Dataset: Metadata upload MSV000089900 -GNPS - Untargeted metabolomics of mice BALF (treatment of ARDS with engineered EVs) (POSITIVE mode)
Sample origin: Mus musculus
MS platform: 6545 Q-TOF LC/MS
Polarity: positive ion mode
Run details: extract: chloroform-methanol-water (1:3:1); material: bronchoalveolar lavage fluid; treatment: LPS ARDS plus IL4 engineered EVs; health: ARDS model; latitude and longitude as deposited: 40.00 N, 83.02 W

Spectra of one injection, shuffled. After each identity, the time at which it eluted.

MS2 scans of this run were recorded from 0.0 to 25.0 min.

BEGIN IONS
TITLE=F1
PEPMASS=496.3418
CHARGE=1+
57.069 2
71.084 3
104.107 53 C5H14NO+
125.003 2
184.074 100
258.106 2
267.157 3
268.166 7
478.325 9 C24H49NO6P+ loss of H2O
496.340 30 C24H51NO7P+ precursor
END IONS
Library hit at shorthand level: LPC 16:0 | C24H51NO7P | [M]+. Compound class: lysophosphatidylcholine. It comes off at 17.7 min.

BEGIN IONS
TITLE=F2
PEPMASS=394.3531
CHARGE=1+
85.102 7 C6H13+
89.060 100
107.069 8 C4H11O3+
115.057 10
133.085 43
151.099 14
177.111 18
195.123 75 C8H19O5+
310.175 7
394.351 10 C21H48NO5+ precursor
END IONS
C21H48NO5+; most likely C21H44O5 as [M+NH4]+. No structure assigned. Class: Organooxygen compounds. It comes off at 17.6 min.
Possible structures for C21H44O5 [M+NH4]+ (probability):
- 2-[2-[2-(2-tridecoxyethoxy)ethoxy]ethoxy]ethanol, CCCCCCCCCCCCCOCCOCCOCCOCCO (13%)
- 2-[2-[2-(2-tridecan-7-yloxyethoxy)ethoxy]ethoxy]ethanol, CCCCCCC(CCCCCC)OCCOCCOCCOCCO (6%)
- CCCCCCCCCCCC(C)OCCOCCOCCOCCO (in silico) (4%)
- not listed (77%)

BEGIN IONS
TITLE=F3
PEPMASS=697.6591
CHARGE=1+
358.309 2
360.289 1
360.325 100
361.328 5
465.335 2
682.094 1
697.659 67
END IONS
Ion formula C44H86N2NaO2+; adduct and structure open. It comes off at 16.9 min.

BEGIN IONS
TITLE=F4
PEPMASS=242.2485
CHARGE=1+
57.069 100 C4H9+
71.084 28 C5H11+
85.102 15 C6H13+
88.075 4 C4H10NO+
242.249 82 C15H32NO+ precursor
END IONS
Ion formula C15H32NO+; adduct and structure open. It comes off at 17.7 min.

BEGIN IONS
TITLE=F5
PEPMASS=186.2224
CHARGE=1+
57.070 100 C4H9+
67.053 13
71.086 15 C5H11+
85.101 19 C6H13+
186.221 13 C12H28N+ precursor
END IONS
Ion formula C12H28N+; adduct and structure open. Class: Organonitrogen compounds. It comes off at 17.5 min.

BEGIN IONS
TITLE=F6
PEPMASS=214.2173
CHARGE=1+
57.070 41 C4H9+
71.086 14 C5H11+
85.101 22 C6H13+
88.075 1
88.085 1
140.918 4
144.129 1
182.902 2
214.217 100 C13H28NO+ precursor
END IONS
Ion formula C13H28NO+; adduct and structure open. It comes off at 16.7 min.

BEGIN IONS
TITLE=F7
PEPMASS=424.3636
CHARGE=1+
89.059 100
115.056 6
130.158 20
133.086 82
151.099 7
177.111 15
239.149 71 C10H23O6+
240.156 8
296.180 7
392.923 7
END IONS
Ion formula C22H50NO6+; adduct and structure open. It comes off at 17.3 min.

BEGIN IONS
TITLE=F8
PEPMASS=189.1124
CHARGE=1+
55.054 16 C4H7+
57.070 100 C4H9+
71.051 16 C4H7O+
85.029 17 C4H5O2+
85.066 16 C5H9O+
93.067 16
111.079 18 C7H11O+ loss of C2H6O3
127.075 46 C7H11O2+ loss of C2H6O2
153.089 16 C9H13O2+ loss of 2 H2O
180.140 16
END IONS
Ion formula C9H17O4+; adduct and structure open. It comes off at 17.1 min.

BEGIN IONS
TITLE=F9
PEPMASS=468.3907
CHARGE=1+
58.065 28
89.060 93
133.086 91
177.112 27
195.126 18
281.265 19
283.177 100 C12H27O7+
299.275 27
355.343 12
400.398 14
END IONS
Ion formula C24H54NO7+; adduct and structure open. Class: Organooxygen compounds. It comes off at 17.3 min.

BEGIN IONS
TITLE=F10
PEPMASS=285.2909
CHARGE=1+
57.062 9
71.084 26 C5H11+
74.096 62 C4H12N+
83.046 5
85.099 7
97.098 7
123.117 7 C9H15+
186.222 29 C12H28N+ loss of C5H9NO
234.944 14
285.291 100 C17H37N2O+ precursor
END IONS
C17H37N2O+; most likely C17H36N2O as [M+H]+. No structure assigned. It comes off at 17.5 min.
Possible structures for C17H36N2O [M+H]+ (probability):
- 1-butyl-3-dodecylurea, CCCCCCCCCCCCNC(=O)NCCCC (19%)
- not listed (81%)

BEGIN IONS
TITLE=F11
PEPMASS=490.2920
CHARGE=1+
58.067 3
60.082 5
86.094 17 C5H12N+
104.107 100 C5H14NO+
146.984 9 C4H4O4P+
277.217 3
285.241 5 C17H33O3+
431.216 91 C19H37NaO7P+ loss of C3H9N
458.321 3
490.290 17 C22H46NNaO7P+ precursor
END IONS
Lipid LPC 14:0 (C22H46NO7P, [M+Na]+), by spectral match. It comes off at 16.7 min.

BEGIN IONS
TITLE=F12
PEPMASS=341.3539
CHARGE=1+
57.070 26 C4H9+
74.095 4
75.045 2
100.050 3
100.075 6 C5H10NO+
122.106 3
130.159 100 C8H20N+
156.137 12 C9H18NO+
295.193 24
341.356 60
END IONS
C21H45N2O+; most likely C21H44N2O as [M+H]+. No structure assigned. Class: Organic carbonic acids and derivatives. It comes off at 17.2 min.
Possible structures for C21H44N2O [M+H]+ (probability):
- 1,1-dibutyl-3-dodecylurea, CCCCCCCCCCCCNC(=O)N(CCCC)CCCC (48%)
- not listed (52%)

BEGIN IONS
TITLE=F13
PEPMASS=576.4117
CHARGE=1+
57.069 49 C4H9+
87.044 25 C4H7O2+
89.060 94 C4H9O2+
121.066 26 C8H9O+
133.088 65
165.090 26 C10H13O2+
177.112 40 C8H17O4+
277.218 100 C18H29O2+
447.261 27 C22H39O9+
559.389 28 C30H55O9+ loss of NH3
END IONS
Ion formula C30H58NO9+; adduct and structure open. It comes off at 16.6 min.

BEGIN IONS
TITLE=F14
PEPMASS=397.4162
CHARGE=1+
57.070 3 C4H9+
71.085 4 C5H11+
85.098 2
119.087 1
130.160 19 C8H20N+
186.218 2
242.284 10 C16H36N+
333.136 1
397.416 100 C25H53N2O+ precursor
END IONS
C25H53N2O+; most likely C25H52N2O as [M+H]+. No structure assigned. It comes off at 16.6 min.
Possible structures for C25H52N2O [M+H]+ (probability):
- CCCCCCCCCCCCCCCCNC(=O)NCCCCCCCC (in silico) (21%)
- 1,1,3-tris(2-ethylhexyl)urea, CCCCC(CC)CNC(=O)N(CC(CC)CCCC)CC(CC)CCCC (4%)
- not listed (75%)

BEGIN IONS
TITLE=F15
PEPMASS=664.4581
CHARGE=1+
57.069 63 C4H9+
87.044 25 C4H7O2+
89.061 86 C4H9O2+
133.086 100 C6H13O3+
175.097 61 C8H15O4+
177.113 47 C8H17O4+
277.216 51 C18H29O2+
321.240 42 C20H33O3+
535.311 30 C26H47O11+
647.432 39 C34H63O11+ loss of NH3
END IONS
C34H66NO11+; most likely C34H62O11 as [M+NH4]+. No structure assigned. It comes off at 16.6 min.
Possible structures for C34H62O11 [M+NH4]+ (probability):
- Oxtoxynol-10, CC(C)(C)CC(C)(C)c1ccc(OCCOCCOCCOCCOCCOCCOCCOCCOCCOCCO)cc1 (48%)
- CCCCCCCCc1ccc(OCCOCCOCCOCCOCCOCCOCCOCCOCCOCCO)cc1 (10%)
- not listed (42%)

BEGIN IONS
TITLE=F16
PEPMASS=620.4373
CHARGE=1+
57.070 45 C4H9+
89.060 100 C4H9O2+
133.086 90 C6H13O3+
177.112 77 C8H17O4+
221.140 18 C10H21O5+
270.316 28 C18H40N+
277.217 72 C18H29O2+
321.241 18 C20H33O3+
603.413 30 C32H59O10+ loss of NH3
620.437 34 C32H62NO10+ precursor
END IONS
Ion formula C32H62NO10+; adduct and structure open. Class: Benzene and substituted derivatives. It comes off at 16.6 min.

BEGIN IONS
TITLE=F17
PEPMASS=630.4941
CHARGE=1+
57.070 100 C4H9+
99.117 21 C7H15+
113.096 5 C7H13O+
127.074 3
127.111 11 C8H15O+
183.137 3
343.254 4
355.236 4
469.353 73 C27H49O6+
483.367 42 C28H51O6+
END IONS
C35H68NO8+; most likely C35H64O8 as [M+NH4]+. No structure assigned. It comes off at 17.6 min.
Possible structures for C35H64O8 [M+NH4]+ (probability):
- CCCCC(CC)C(=O)OCC(COC(=O)C(CC)CCC)(COC(=O)C(CC)CCC)COC(=O)C(CC)CCCC (in silico) (9%)
- [2,2-bis(heptanoyloxymethyl)-3-octanoyloxypropyl] octanoate, CCCCCCCC(=O)OCC(COC(=O)CCCCCC)(COC(=O)CCCCCC)COC(=O)CCCCCCC (8%)
- not listed (83%)

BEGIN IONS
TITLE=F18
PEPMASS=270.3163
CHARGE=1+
55.053 1
57.070 55 C4H9+
59.049 2
71.086 42 C5H11+
85.101 20 C6H13+
150.100 3
220.939 2
237.864 2
267.165 1
270.316 100 C18H40N+ precursor
END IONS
Ion formula C18H40N+; adduct and structure open. It comes off at 16.5 min.

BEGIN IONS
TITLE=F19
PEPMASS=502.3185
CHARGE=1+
85.065 13 C5H9O+
99.081 3
111.082 8
133.102 100 C10H13+
133.147 4
147.081 8 C10H11O+
149.097 25 C10H13O+
153.091 10 C9H13O2+
171.103 24 C9H15O3+
189.113 19 C9H17O4+
END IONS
Level 3: C29H40O6 | [M+NH4]+ | CCCc1ccc(C2OC(C(O)CO)C3OC(c4ccc(CCC)cc4)OC(CCC)C3O2)cc1 or isomer. It comes off at 17.1 min.

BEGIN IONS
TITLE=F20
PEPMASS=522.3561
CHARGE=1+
86.097 46 C5H12N+
104.107 52 C5H14NO+
113.056 19
135.082 15
140.146 14
184.073 100 C5H15NO4P+
195.051 31
401.245 16
504.341 32 C26H51NO6P+ loss of H2O
522.355 53 C26H53NO7P+ precursor
END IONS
[M+H]+ of LPC 18:1, C26H52NO7P (rule-based lipid annotation). It comes off at 18.2 min.

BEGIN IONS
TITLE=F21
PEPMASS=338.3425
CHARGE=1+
57.070 65 C4H9+
69.070 72 C5H9+
83.086 91 C6H11+
95.086 50 C7H11+
97.102 100 C7H13+
109.101 45 C8H13+
111.116 47 C8H15+
303.306 69 C22H39+ loss of H2O + NH3
321.316 51 C22H41O+ loss of NH3
338.342 79 C22H44NO+ precursor
END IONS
FA 22:1 amide, C22H43NO, [M+H]+ (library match). It comes off at 16.9 min.
